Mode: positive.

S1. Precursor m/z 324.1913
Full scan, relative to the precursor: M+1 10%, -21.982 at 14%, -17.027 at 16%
strong (>30%): 70.0651 [C4H8N+] 82.0651 [C5H8N+] 153.1390 [C9H17N2+] 181.1330 [C10H17N2O+]
medium (5-30%): 72.0808 [C4H10N+] 73.0286 [C3H5O2+] 84.0808 [C5H10N+] 98.0966 [C6H12N+] 116.0702 [C5H10NO2+] 122.1210 124.1122 [C8H14N+] 147.0992 163.1234 [C10H15N2+] 165.1017 [C9H13N2O+] 229.2836
Annotation: Ion formula probably C16H26N3O4+. It comes off at 1.5 min. Collision energy 50.

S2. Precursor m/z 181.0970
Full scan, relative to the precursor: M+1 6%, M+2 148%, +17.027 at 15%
strong (>30%): 70.0650 [C4H8N+] 125.0708 [C6H9N2O+ loss of C3H4O] 181.0970 [C9H13N2O2+ (precursor)]
medium (5-30%): 82.0652 [C5H8N+ loss of C4H5NO2] 84.0446 [C4H6NO+ loss of C5H7NO] 122.0840 [C7H10N2+•] 135.0917 [C8H11N2+ loss of CH2O2] 137.1073 [C8H13N2+ loss of CO2] 153.1027 [C8H13N2O+ loss of CO] 153.1391 163.0869 [C9H11N2O+ loss of H2O]
weak (<5%): 69.0695 [C5H9+] 80.0250 84.0502 124.1116 136.0980
Annotation: Ion formula C9H13N2O2+; adduct and structure open. It comes off at 1.5 min. Collision energy 50.

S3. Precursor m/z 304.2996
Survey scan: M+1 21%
strong (>30%): 58.0650 [C3H8N+] 91.0541 [C7H7+] 304.2996 [C21H38N+ (precursor)]
medium (5-30%): 212.2371 [C14H30N+ loss of C7H8]
weak (<5%): 57.0698
Annotation: [M]+ of C21H38N: Benzododecinium, CCCCCCCCCCCC[N+](C)(C)Cc1ccccc1, or an isomer much like it. It comes off at 1.5 min. Collision energy 50.
Possible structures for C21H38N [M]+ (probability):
- Benzododecinium, CCCCCCCCCCCC[N+](C)(C)Cc1ccccc1 0.97
- other 0.03

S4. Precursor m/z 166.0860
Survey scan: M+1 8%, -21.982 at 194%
strong (>30%): 120.0807 [C8H10N+ loss of CH2O2]
medium (5-30%): 103.0542 [C8H7+ loss of CH5NO2] 110.0712
weak (<5%): 79.0542 83.0604 93.0448 93.0694 95.0602 107.0497 166.0855 [C9H12NO2+ (precursor)]
Annotation: Ion formula C9H12NO2+; adduct and structure open. May be an in-source fragment. It comes off at 1.5 min. Collision energy 50.

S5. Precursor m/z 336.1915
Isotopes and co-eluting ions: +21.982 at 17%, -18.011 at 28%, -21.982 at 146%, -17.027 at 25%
strong (>30%): 72.0807 [C4H10N+] 120.0807 [C8H10N+]
medium (5-30%): 64.9454 67.8984 123.0915 [C7H11N2+] 160.8008 165.1479 177.1022 [C10H13N2O+] 191.1188 204.1377 [C13H18NO+] 219.1503
Annotation: Ion C17H26N3O4+, likely [M+H]+ of C17H25N3O4; structure open. It comes off at 1.5 min. Collision energy 50.

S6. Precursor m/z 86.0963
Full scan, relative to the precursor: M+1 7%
strong (>30%): 44.0494 [C2H6N+ loss of C3H6] 86.0963 [C5H12N+ (precursor)]
medium (5-30%): 41.0385 [C3H5+ loss of C2H7N] 43.0542 [C3H7+ loss of C2H5N] 69.0698 [C5H9+ loss of NH3]
weak (<5%): 42.0337 [C2H4N+ loss of C3H8] 44.0130 57.0572 58.0651 [C3H8N+ loss of C2H4] 69.0333 83.8819
Annotation: Ion formula C5H12N+; adduct and structure open. May be an in-source fragment. It comes off at 1.5 min. Collision energy 50.

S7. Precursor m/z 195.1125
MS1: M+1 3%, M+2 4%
strong (>30%): 82.0651 [C5H8N+] 149.1072 [C9H13N2+ loss of CH2O2] 195.1133 [C10H15N2O2+ (precursor)]
medium (5-30%): 45.0335 [C2H5O+] 55.0542 [C4H7+] 70.0650 [C4H8N+] 98.0597 [C5H8NO+ loss of C5H7NO] 121.0761 [C7H9N2+ loss of C3H6O2] 122.0839 123.0917 [C7H11N2+ loss of C3H4O2] 125.0709 [C6H9N2O+ loss of C4H6O] 127.0865 [C6H11N2O+ loss of C4H4O] 139.0865 [C7H11N2O+ loss of C3H4O] 177.1023 [C10H13N2O+ loss of H2O]
weak (<5%): 54.0339 66.0128 69.0698 80.0495 107.0603 110.0598 128.0714 135.0917 [C8H11N2+ loss of C2H4O2] 136.0993 138.1279 167.1544 170.7987 175.1284 177.1389
Annotation: Ion C10H15N2O2+, likely [M+H]+ of C10H14N2O2; structure open. It comes off at 1.5 min. Collision energy 50.

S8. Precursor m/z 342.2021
strong (>30%): 70.0650 [C4H8N+] 98.0964 [C6H12N+]
medium (5-30%): 72.0806 [C4H10N+] 86.0963 [C5H12N+] 183.1491 [C10H19N2O+] 197.1647 [C11H21N2O+]
weak (<5%): 55.0541 69.0697 81.0698 84.0442 211.1436 245.1862
Annotation: Ion C16H28N3O5+, likely [M+H]+ of C16H27N3O5; structure open. It comes off at 1.5 min. Collision energy 50.

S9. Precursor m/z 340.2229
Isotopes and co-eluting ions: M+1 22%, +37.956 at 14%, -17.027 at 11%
strong (>30%): 82.0651 [C5H8N+] 181.1334 [C10H17N2O+]
medium (5-30%): 69.0696 [C5H9+] 70.0650 [C4H8N+] 86.0964 [C5H12N+] 113.0708 [C5H9N2O+] 124.1124 [C8H14N+] 139.0873 [C7H11N2O+] 153.1388 [C9H17N2+] 163.1231 [C10H15N2+] 176.8023 181.0777 199.0865 227.0813
weak (<5%): 84.0447 [C4H6NO+]
Annotation: Ion formula probably C17H30N3O4+. It comes off at 1.5 min. Collision energy 50.

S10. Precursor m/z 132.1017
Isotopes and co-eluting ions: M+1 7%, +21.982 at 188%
strong (>30%): 86.0963 [C5H12N+ loss of CH2O2]
medium (5-30%): 44.0494 [C2H6N+ loss of C4H8O2] 57.0335 69.0699 [C5H9+ loss of CH5NO2]
weak (<5%): 41.0385 [C3H5+ loss of C3H9NO2] 43.0542 [C3H7+ loss of C3H7NO2] 56.0494 58.0290 58.0650 68.0495 84.0445 86.0602 86.9690
Annotation: C6H13NO2, [M+H]+: Leucine or an isomer (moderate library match). CC(C)CC(N)C(=O)O Ambiguous: Norleucine (CCCCC(N)C(=O)O) fits too. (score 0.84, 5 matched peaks). It comes off at 1.5 min. Collision energy 50.

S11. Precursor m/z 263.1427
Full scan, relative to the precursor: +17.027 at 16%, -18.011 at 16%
strong (>30%): 56.0493 [C3H6N+] 70.0650 [C4H8N+] 86.0963 [C5H12N+] 120.0808 [C8H10N+]
medium (5-30%): 61.0107 [C2H5S+] 66.9075 71.9629 95.0604 [C5H7N2+] 104.0529 [C4H10NS+] 116.0707 [C5H10NO2+] 225.1730
Annotation: Ion C11H23N2O3S+, likely [M+H]+ of C11H22N2O3S; structure open. Likely class: Carboxylic acids and derivatives. It comes off at 1.5 min. Collision energy 50.
Possible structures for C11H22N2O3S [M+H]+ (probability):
- methionylisoleucine, CCC(C)C(NC(=O)C(N)CCSC)C(=O)O 0.42
- other 0.58

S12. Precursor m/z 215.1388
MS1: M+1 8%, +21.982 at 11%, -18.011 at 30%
strong (>30%): 70.0651 [C4H8N+]
medium (5-30%): 56.0494 86.0965 [C5H12N+]
weak (<5%): 69.0699 [C5H9+] 72.0808 [C4H10N+] 74.0598 [C3H8NO+] 84.0445 [C4H6NO+] 87.9233 112.1122 116.0708 [C5H10NO2+ loss of C5H9NO] 132.0653 151.8499 169.1335 [C9H17N2O+ loss of CH2O2] 169.8171 187.1230
Annotation: [M+H]+ of C10H18N2O3. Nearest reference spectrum H-Pro-Val-OH, CC(C)C(NC(=O)C1CCCN1)C(=O)O; the fit is partial, so an isomer is as likely. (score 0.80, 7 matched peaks). It comes off at 1.5 min. Collision energy 50.

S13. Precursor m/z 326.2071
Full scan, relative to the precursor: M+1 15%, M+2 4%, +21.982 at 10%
strong (>30%): 70.0651 [C4H8N+] 139.1230 [C8H15N2+]
medium (5-30%): 69.0699 [C5H9+] 82.0652 [C5H8N+] 86.0965 [C5H12N+] 112.1124 [C7H14N+] 113.0704 [C5H9N2O+] 116.0704 [C5H10NO2+] 125.0709 [C6H9N2O+] 149.1072 [C9H13N2+] 153.1389 [C9H17N2+] 167.1176 [C9H15N2O+] 181.1335 [C10H17N2O+] 183.1494 [C10H19N2O+] 229.1551 [C11H21N2O3+ loss of C5H7NO]
weak (<5%): 57.0703 72.0807 80.9009 110.0964 168.1342 211.1422 286.8992
Annotation: Ion C16H28N3O4+, likely [M+H]+ of C16H27N3O4; structure open. It comes off at 1.5 min. Collision energy 50.

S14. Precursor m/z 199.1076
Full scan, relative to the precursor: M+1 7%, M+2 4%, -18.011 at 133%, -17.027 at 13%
strong (>30%): 70.0650 [C4H8N+] 72.0807 [C4H10N+] 86.0964 [C5H12N+]
medium (5-30%): 55.0542 [C4H7+] 69.0698 [C5H9+] 74.0968 [C4H12N+] 97.0765 [C5H9N2+] 109.0757 [C6H9N2+ loss of C3H6O3] 121.0758 [C7H9N2+ loss of C2H6O3] 125.0710 [C6H9N2O+ loss of C3H6O2] 135.0916 [C8H11N2+ loss of CH2O2 + H2O] 145.0762 [C9H9N2+ loss of 3 H2O] 153.1023 [C8H13N2O+ loss of CH2O2] 153.1388 163.0863 [C9H11N2O+ loss of 2 H2O] 181.0971 [C9H13N2O2+ loss of H2O] 199.1068 [C9H15N2O3+ (precursor)]
weak (<5%): 52.9397
Annotation: Ion C9H15N2O3+, likely [M+H]+ of C9H14N2O3; structure open. It comes off at 1.5 min. Collision energy 50.

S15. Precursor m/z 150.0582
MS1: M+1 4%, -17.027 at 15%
strong (>30%): 56.0495 [C3H6N+ loss of C2H6O2S] 61.0106 [C2H5S+ loss of C3H7NO2] 104.0527 [C4H10NS+ loss of CH2O2]
medium (5-30%): 42.9810 72.1026 74.0235 [C2H4NO2+ loss of C3H8S] 74.0602 [C3H8NO+ loss of C2H4OS] 83.0885 87.0263 [C4H7S+ loss of CH5NO2] 102.0552 [C4H8NO2+ loss of CH4S] 133.0321 [C5H9O2S+ loss of NH3] 144.9833
Annotation: C5H11NO2S, seen as [M+H]+. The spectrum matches Methionine, CSCCC(N)C(=O)O (MSI level 2). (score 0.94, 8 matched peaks). It comes off at 1.5 min. Collision energy 50.

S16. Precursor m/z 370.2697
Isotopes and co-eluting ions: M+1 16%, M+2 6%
strong (>30%): 112.1120 [C7H14N+]
medium (5-30%): 56.0495 [C3H6N+] 69.0700 [C5H9+] 70.0652 [C4H8N+] 86.0964 [C5H12N+] 98.0964 [C6H12N+] 157.0968 [C7H13N2O2+] 211.1808 [C12H23N2O+] 225.1965 [C13H25N2O+]
weak (<5%): 253.8691 262.7682
Annotation: Ion C19H36N3O4+, likely [M+H]+ of C19H35N3O4; structure open. It comes off at 1.5 min. Collision energy 50.

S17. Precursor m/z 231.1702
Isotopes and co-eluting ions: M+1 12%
strong (>30%): 72.0807 [C4H10N+] 86.0964 [C5H12N+]
medium (5-30%): 55.0542 [C4H7+] 69.0695
weak (<5%): 57.0571 70.0650 [C4H8N+] 118.0860 132.1021 [C6H14NO2+ loss of C5H9NO]
Annotation: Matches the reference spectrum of ValylIsoleucine. Formula C11H22N2O3, ion [M+H]+, structure CC(CC)C(NC(=O)C(N)C(C)C)C(=O)O. A positional isomer or stereoisomer could give the same spectrum. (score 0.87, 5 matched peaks). It comes off at 1.5 min. Collision energy 50.

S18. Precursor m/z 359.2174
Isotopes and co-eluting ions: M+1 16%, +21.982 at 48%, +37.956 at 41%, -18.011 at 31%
strong (>30%): 59.0491 [C3H7O+] 72.0808 [C4H10N+] 86.0964 [C5H12N+] 129.0541 [C6H9O3+]
medium (5-30%): 70.0652 [C4H8N+]
Annotation: Ion C17H31N2O6+, likely [M+H]+ of C17H30N2O6; structure open. It comes off at 1.5 min. Collision energy 50.

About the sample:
MS platform: Thermo Orbitrap Exploris 240
Run type: pooled QC
Sample: material: Bacterial cells
Dataset: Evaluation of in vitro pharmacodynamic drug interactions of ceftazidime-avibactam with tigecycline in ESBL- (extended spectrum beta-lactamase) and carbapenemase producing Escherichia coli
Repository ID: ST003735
